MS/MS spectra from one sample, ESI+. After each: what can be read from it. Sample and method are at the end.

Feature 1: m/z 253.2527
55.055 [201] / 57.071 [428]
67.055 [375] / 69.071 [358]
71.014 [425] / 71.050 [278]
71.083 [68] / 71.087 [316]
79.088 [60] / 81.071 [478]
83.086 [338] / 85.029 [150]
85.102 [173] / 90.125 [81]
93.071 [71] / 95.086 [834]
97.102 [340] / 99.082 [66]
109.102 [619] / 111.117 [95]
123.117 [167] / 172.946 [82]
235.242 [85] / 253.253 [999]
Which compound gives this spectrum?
The ion is C17H33O+. Observed at 420 s.
Peak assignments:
- 55.055 C4H7+
- 57.071 C4H9+
- 67.055 C5H7+
- 69.071 C5H9+
- 71.050 C4H7O+
- 71.087 C5H11+
- 81.071 C6H9+
- 83.086 C6H11+
- 85.102 C6H13+
- 93.071 C7H9+
- 95.086 C7H11+
- 97.102 C7H13+
- 99.082 C6H11O+
- 109.102 C8H13+
- 111.117 C8H15+
- 123.117 C9H15+
- 235.242 C17H31+ loss of H2O
- 253.253 C17H33O+ (precursor)

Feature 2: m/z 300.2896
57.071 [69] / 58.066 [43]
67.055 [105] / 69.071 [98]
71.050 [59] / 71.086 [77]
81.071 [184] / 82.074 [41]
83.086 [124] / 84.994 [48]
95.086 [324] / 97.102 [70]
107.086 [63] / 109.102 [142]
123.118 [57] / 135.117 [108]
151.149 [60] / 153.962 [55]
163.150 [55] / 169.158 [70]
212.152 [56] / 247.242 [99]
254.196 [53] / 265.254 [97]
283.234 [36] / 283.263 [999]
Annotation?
Ion C18H38NO2+, likely [M+NH4]+ of C18H34O2; structure open. Observed at 415 s.
Peak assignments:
- 57.071 C4H9+
- 67.055 C5H7+
- 69.071 C5H9+
- 71.050 C4H7O+
- 71.086 C5H11+
- 81.071 C6H9+
- 83.086 C6H11+
- 95.086 C7H11+
- 97.102 C7H13+
- 107.086 C8H11+
- 109.102 C8H13+
- 123.118 C9H15+
- 135.117 C10H15+
- 151.149 C11H19+
- 247.242 C18H31+ loss of 2 H2O + NH3
- 265.254 C18H33O+ loss of H2O + NH3
- 283.263 C18H35O2+ loss of NH3

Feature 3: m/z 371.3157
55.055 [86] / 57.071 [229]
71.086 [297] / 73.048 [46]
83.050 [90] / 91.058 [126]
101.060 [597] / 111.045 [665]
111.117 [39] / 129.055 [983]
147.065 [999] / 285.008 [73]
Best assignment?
C22H42O4, seen as [M+H]+. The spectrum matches Di(2-ethylhexyl) adipate, CCCCC(CC)COC(=O)CCCCC(=O)OCC(CC)CCCC (MSI level 2). No standard was run, so an isomer is possible. Observed at 403 s.
Peak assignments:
- 55.055 C4H7+
- 57.071 C4H9+ (*CCCC)
- 71.086 C5H11+
- 83.050 C5H7O+
- 101.060 C5H9O2+
- 111.045 C6H7O2+
- 129.055 C6H9O3+
- 147.065 C6H11O4+

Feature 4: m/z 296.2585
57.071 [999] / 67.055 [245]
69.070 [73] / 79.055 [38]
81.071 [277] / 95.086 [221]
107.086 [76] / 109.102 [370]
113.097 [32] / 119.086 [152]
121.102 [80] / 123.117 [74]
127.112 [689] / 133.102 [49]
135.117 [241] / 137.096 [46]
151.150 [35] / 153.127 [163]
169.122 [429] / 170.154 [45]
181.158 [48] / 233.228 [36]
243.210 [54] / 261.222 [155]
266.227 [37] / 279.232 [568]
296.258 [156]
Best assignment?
The ion is C18H34NO2+. Observed at 372 s.
Peak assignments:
- 57.071 C4H9+
- 67.055 C5H7+
- 69.070 C5H9+
- 81.071 C6H9+
- 95.086 C7H11+
- 107.086 C8H11+
- 109.102 C8H13+
- 119.086 C9H11+
- 121.102 C9H13+
- 123.117 C9H15+
- 127.112 C8H15O+
- 133.102 C10H13+
- 135.117 C10H15+
- 137.096 C9H13O+
- 153.127 C10H17O+
- 169.122 C10H17O2+
- 170.154 C10H20NO+
- 261.222 C18H29O+ loss of H2O + NH3
- 279.232 C18H31O2+ loss of NH3
- 296.258 C18H34NO2+ (precursor)

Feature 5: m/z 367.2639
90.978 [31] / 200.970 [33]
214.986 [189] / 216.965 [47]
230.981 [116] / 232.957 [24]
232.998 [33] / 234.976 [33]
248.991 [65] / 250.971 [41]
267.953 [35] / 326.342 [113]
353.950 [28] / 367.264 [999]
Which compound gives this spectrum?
No confident match or formula. Observed at 395 s.

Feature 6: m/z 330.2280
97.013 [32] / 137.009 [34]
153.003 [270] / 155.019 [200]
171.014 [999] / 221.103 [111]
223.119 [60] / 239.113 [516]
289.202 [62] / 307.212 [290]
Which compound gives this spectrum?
No confident match or formula. Observed at 422 s.

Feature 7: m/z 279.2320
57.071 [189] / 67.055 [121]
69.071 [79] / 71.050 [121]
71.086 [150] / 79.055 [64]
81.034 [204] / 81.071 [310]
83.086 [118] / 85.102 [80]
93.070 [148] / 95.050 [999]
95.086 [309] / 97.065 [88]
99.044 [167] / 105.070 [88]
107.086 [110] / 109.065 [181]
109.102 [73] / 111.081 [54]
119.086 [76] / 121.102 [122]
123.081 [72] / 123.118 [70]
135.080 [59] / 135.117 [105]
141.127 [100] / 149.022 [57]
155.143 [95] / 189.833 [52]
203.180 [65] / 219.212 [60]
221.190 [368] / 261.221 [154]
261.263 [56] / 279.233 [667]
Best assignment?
The ion is C18H31O2+. Observed at 376 s.
Peak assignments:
- 57.071 C4H9+
- 67.055 C5H7+
- 69.071 C5H9+
- 71.050 C4H7O+
- 71.086 C5H11+
- 79.055 C6H7+
- 81.034 C5H5O+
- 81.071 C6H9+
- 83.086 C6H11+
- 85.102 C6H13+
- 93.070 C7H9+
- 95.050 C6H7O+
- 95.086 C7H11+
- 97.065 C6H9O+
- 99.044 C5H7O2+
- 105.070 C8H9+
- 107.086 C8H11+
- 109.065 C7H9O+
- 109.102 C8H13+
- 111.081 C7H11O+
- 119.086 C9H11+
- 121.102 C9H13+
- 123.081 C8H11O+
- 123.118 C9H15+
- 135.117 C10H15+
- 141.127 C9H17O+
- 155.143 C10H19O+
- 203.180 C15H23+ loss of C3H8O2
- 219.212 C16H27+ loss of C2H4O2
- 221.190 C15H25O+ loss of C3H6O
- 261.221 C18H29O+ loss of H2O
- 279.233 C18H31O2+ (precursor)

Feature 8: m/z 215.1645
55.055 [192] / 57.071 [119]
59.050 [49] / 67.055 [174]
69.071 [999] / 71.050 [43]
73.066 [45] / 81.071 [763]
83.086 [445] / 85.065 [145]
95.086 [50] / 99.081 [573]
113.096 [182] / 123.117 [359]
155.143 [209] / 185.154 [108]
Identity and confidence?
The ion is C12H23O3+. Observed at 377 s.
Peak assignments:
- 55.055 C4H7+
- 57.071 C4H9+
- 59.050 C3H7O+
- 67.055 C5H7+
- 69.071 C5H9+
- 71.050 C4H7O+
- 73.066 C4H9O+
- 81.071 C6H9+
- 83.086 C6H11+
- 85.065 C5H9O+
- 95.086 C7H11+
- 99.081 C6H11O+
- 113.096 C7H13O+
- 123.117 C9H15+ loss of C3H8O3
- 155.143 C10H19O+ loss of C2H4O2
- 185.154 C11H21O2+ loss of CH2O

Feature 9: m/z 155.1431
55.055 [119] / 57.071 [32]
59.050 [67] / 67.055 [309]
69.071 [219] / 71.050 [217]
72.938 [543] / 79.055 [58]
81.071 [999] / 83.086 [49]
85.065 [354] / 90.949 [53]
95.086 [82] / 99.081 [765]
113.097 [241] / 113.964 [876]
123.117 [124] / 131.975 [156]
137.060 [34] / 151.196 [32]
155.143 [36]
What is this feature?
Ion C10H19O+, likely [M+H]+ of C10H18O; structure open. Observed at 378 s.
Peak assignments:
- 55.055 C4H7+
- 59.050 C3H7O+ loss of C7H12
- 67.055 C5H7+ loss of C5H12O
- 69.071 C5H9+ loss of C5H10O
- 71.050 C4H7O+ loss of C6H12
- 79.055 C6H7+ loss of C4H12O
- 81.071 C6H9+ loss of C4H10O
- 83.086 C6H11+ loss of C4H8O
- 85.065 C5H9O+ loss of C5H10
- 95.086 C7H11+ loss of C3H8O
- 99.081 C6H11O+ loss of C4H8
- 113.097 C7H13O+ loss of C3H6
- 123.117 C9H15+ loss of CH4O
- 155.143 C10H19O+ (precursor)

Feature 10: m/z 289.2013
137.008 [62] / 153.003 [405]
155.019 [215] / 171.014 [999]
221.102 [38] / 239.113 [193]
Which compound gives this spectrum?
Not annotated. Observed at 437 s.

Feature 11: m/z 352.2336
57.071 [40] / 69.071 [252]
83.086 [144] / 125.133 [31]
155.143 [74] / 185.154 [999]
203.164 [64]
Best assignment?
Ion C16H34NO7+, likely [M+NH4]+ of C16H30O7; structure open. Observed at 375 s.
Peak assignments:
- 57.071 C4H9+
- 69.071 C5H9+
- 83.086 C6H11+
- 155.143 C10H19O+
- 185.154 C11H21O2+

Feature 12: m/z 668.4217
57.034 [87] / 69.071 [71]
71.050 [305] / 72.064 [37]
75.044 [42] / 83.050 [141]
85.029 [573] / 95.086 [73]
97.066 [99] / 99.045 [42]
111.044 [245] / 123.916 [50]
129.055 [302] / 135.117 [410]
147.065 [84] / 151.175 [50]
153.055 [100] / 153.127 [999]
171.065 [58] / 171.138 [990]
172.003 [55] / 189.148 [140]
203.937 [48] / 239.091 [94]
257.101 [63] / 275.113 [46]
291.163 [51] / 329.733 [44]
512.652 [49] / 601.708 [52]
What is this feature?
Ion C32H62NO13+, likely [M+NH4]+ of C32H58O13; structure open. Observed at 382 s.
Structure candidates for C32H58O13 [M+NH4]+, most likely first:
- Rha-Rha-C10-C10, CCCCCCCC(CC(=O)O)OC(=O)CC(CCCCCCC)OC1OC(C)C(O)C(O)C1OC1OC(C)C(O)C(O)C1O 0.33
- CCCCCCCC(CC(=O)O)OC(=O)CC(CCCCCCC)OC1OC(C)C(O)C(OC2OC(C)C(O)C(O)C2O)C1O 0.06
- not listed 0.61
Peak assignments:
- 57.034 C3H5O+
- 69.071 C5H9+
- 71.050 C4H7O+
- 75.044 C3H7O2+
- 83.050 C5H7O+
- 85.029 C4H5O2+
- 95.086 C7H11+
- 97.066 C6H9O+
- 99.045 C5H7O2+
- 111.044 C6H7O2+
- 129.055 C6H9O3+
- 135.117 C10H15+
- 147.065 C6H11O4+
- 153.055 C8H9O3+
- 153.127 C10H17O+
- 171.065 C8H11O4+
- 171.138 C10H19O2+
- 189.148 C10H21O3+

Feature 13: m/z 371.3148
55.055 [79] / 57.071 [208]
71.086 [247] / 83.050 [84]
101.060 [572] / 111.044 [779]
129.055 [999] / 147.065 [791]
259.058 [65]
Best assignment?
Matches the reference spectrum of Di(2-ethylhexyl) adipate. Formula C22H42O4, ion [M+H]+, structure CCCCC(CC)COC(=O)CCCCC(=O)OCC(CC)CCCC. Isomers are not excluded. Observed at 424 s.
Peak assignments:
- 55.055 C4H7+
- 57.071 C4H9+ (*CCCC)
- 71.086 C5H11+
- 83.050 C5H7O+
- 101.060 C5H9O2+
- 111.044 C6H7O2+
- 129.055 C6H9O3+
- 147.065 C6H11O4+

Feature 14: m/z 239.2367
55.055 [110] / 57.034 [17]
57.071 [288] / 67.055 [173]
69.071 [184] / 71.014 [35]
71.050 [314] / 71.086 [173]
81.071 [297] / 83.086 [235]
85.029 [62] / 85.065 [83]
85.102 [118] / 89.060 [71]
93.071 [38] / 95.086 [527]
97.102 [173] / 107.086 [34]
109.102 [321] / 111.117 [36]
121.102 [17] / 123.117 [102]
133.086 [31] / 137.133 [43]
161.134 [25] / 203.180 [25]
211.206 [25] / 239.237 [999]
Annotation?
The ion is C16H31O+. Observed at 392 s.
Peak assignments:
- 55.055 C4H7+
- 57.071 C4H9+
- 67.055 C5H7+
- 69.071 C5H9+
- 71.050 C4H7O+
- 71.086 C5H11+
- 81.071 C6H9+
- 83.086 C6H11+
- 85.065 C5H9O+
- 85.102 C6H13+
- 93.071 C7H9+
- 95.086 C7H11+
- 97.102 C7H13+
- 107.086 C8H11+
- 109.102 C8H13+
- 111.117 C8H15+
- 123.117 C9H15+
- 137.133 C10H17+
- 211.206 C14H27O+ loss of C2H4
- 239.237 C16H31O+ (precursor)

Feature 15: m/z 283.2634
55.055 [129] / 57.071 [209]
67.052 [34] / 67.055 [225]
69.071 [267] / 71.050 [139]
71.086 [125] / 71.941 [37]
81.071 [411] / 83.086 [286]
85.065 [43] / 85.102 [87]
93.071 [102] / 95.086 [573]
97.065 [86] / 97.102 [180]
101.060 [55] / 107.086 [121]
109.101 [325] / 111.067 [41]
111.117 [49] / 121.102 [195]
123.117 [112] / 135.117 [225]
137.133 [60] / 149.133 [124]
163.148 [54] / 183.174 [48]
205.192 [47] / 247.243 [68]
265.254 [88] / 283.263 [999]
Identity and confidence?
Ion C18H35O2+, likely [M+H]+ of C18H34O2; structure open. Observed at 371 s.
Peak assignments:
- 55.055 C4H7+
- 57.071 C4H9+
- 67.055 C5H7+
- 69.071 C5H9+
- 71.050 C4H7O+
- 71.086 C5H11+
- 81.071 C6H9+
- 83.086 C6H11+
- 85.065 C5H9O+
- 85.102 C6H13+
- 93.071 C7H9+
- 95.086 C7H11+
- 97.065 C6H9O+
- 97.102 C7H13+
- 101.060 C5H9O2+
- 107.086 C8H11+
- 109.101 C8H13+
- 111.117 C8H15+
- 121.102 C9H13+
- 123.117 C9H15+
- 135.117 C10H15+
- 137.133 C10H17+
- 149.133 C11H17+
- 183.174 C12H23O+
- 247.243 C18H31+ loss of 2 H2O
- 265.254 C18H33O+ loss of H2O
- 283.263 C18H35O2+ (precursor)

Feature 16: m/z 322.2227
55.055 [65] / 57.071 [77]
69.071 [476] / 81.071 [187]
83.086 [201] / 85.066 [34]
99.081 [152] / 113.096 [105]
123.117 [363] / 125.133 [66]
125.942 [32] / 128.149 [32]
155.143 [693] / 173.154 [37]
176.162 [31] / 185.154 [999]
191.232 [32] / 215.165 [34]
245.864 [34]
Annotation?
Ion C15H32NO6+, likely [M+NH4]+ of C15H28O6; structure open. Observed at 376 s.
Structure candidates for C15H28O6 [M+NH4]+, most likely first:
- 9-(acetyloxymethoxy)nonoxymethyl acetate, CC(=O)OCOCCCCCCCCCOCOC(C)=O 0.16
- not listed 0.84
Peak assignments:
- 55.055 C4H7+
- 57.071 C4H9+
- 69.071 C5H9+
- 81.071 C6H9+
- 83.086 C6H11+
- 99.081 C6H11O+
- 113.096 C7H13O+
- 123.117 C9H15+
- 125.133 C9H17+
- 155.143 C10H19O+
- 185.154 C11H21O2+

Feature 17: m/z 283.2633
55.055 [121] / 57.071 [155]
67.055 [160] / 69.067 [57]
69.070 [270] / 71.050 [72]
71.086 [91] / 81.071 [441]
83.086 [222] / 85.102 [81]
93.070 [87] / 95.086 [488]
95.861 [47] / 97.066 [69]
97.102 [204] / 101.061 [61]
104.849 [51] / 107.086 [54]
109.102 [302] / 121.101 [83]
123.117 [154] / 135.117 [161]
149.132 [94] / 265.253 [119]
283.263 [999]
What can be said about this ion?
Ion C18H35O2+, likely [M+H]+ of C18H34O2; structure open. Observed at 392 s.
Peak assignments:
- 55.055 C4H7+
- 57.071 C4H9+
- 67.055 C5H7+
- 69.070 C5H9+
- 71.050 C4H7O+
- 71.086 C5H11+
- 81.071 C6H9+
- 83.086 C6H11+
- 85.102 C6H13+
- 93.070 C7H9+
- 95.086 C7H11+
- 97.066 C6H9O+
- 97.102 C7H13+
- 101.061 C5H9O2+
- 107.086 C8H11+
- 109.102 C8H13+
- 121.101 C9H13+
- 123.117 C9H15+
- 135.117 C10H15+
- 149.132 C11H17+
- 265.253 C18H33O+ loss of H2O
- 283.263 C18H35O2+ (precursor)

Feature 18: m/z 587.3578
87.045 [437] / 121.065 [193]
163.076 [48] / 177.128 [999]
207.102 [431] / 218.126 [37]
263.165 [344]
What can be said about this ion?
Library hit: CC(C)(C)c1cc(CCC(=O)OCCOCCOCCOC(=O)CCc2cc(C)c(O)c(C(C)(C)C)c2)cc(C)c1O; C34H50O8; [M+H]+. Observed at 431 s.
Peak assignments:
- 87.045 C4H7O2+
- 121.065 C8H9O+
- 163.076 C10H11O2+
- 177.128 C12H17O+ (*Cc1cc(C)c(O)c(C(C)(C)C)c1)
- 207.102 C12H15O3+
- 263.165 C16H23O3+ (*CCOC(=O)CCc1cc(C)c(O)c(C(C)(C)C)c1)

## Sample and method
MS platform: Q Exactive
Run details: dose: 10 ug/ml
Title: samples run for paper
Keywords: negative mode
